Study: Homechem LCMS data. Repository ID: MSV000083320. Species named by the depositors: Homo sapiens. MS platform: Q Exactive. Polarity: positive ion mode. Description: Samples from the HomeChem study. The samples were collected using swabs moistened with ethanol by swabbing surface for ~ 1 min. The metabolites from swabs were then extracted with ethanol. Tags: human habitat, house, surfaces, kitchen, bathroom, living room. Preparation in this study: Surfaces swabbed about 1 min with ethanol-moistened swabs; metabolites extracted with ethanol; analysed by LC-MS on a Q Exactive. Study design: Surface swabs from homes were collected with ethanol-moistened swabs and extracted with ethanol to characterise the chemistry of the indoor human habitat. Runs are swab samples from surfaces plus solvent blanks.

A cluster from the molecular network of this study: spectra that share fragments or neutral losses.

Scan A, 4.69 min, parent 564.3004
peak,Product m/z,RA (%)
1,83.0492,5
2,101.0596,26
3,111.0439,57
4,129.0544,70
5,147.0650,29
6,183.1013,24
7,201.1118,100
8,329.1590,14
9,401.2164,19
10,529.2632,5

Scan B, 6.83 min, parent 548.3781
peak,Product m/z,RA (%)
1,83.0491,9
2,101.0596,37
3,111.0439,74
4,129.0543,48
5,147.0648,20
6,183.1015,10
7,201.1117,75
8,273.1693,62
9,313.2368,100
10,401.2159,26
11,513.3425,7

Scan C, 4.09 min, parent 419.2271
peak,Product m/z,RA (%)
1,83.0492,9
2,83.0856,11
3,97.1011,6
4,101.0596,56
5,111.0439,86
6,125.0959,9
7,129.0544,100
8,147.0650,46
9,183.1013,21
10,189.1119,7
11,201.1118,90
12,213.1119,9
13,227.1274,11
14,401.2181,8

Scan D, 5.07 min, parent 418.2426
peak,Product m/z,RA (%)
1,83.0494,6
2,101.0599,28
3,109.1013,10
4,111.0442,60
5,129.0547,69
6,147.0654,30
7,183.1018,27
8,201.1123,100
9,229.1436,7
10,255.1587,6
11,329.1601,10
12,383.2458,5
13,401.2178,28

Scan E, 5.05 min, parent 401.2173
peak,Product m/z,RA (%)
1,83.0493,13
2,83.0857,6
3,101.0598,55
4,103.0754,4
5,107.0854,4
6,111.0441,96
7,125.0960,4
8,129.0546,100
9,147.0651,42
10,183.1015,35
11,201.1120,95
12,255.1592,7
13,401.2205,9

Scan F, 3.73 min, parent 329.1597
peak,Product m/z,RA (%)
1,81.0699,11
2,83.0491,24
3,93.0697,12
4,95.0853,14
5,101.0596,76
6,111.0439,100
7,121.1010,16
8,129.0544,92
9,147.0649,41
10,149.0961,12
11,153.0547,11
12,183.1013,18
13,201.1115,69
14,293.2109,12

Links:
C - E: 18.0099 (+H2O)
D - E: 17.0253 (+H3N)
E - F: 72.0576 (+C4H8O)
A - D: 146.0578 (+C6H10O4)
B - D: 130.1355 (+C8H18O)

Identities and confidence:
C: Fragments: 201.1118 C10H17O4+, 129.0544 C6H9O3+, 111.0439 C6H7O2+, 101.0596 C5H9O2+. Tentative: (AA-BD)2 linear (C20H34O9, [M+H]+), O=C(O)CCCCC(=O)OCCCCOC(=O)CCCCC(=O)OCCCCO, or a close isomer.
E: Fragments: 201.1120 C10H17O4+, 183.1015 C10H15O3+, 147.0651 C6H11O4+, 129.0546 C6H9O3+, 111.0441 C6H7O2+, 101.0598 C5H9O2+. Composition C20H33O8+; not identified further. Likely class: Carboxylic acids and derivatives.
D: Composition C20H36NO8+; not identified further.
F: Peaks explained: 129.0544 C6H9O3+, 111.0439 C6H7O2+, 101.0596 C5H9O2+. Composition C16H25O7+; not identified further.
A: Fragments: 201.1118 C10H17O4+, 147.0650 C6H11O4+, 129.0544 C6H9O3+, 111.0439 C6H7O2+. Composition C26H46NO12+; not identified further.
B: Ion C28H54NO9+, likely [M+NH4]+ of C28H50O9; structure open.
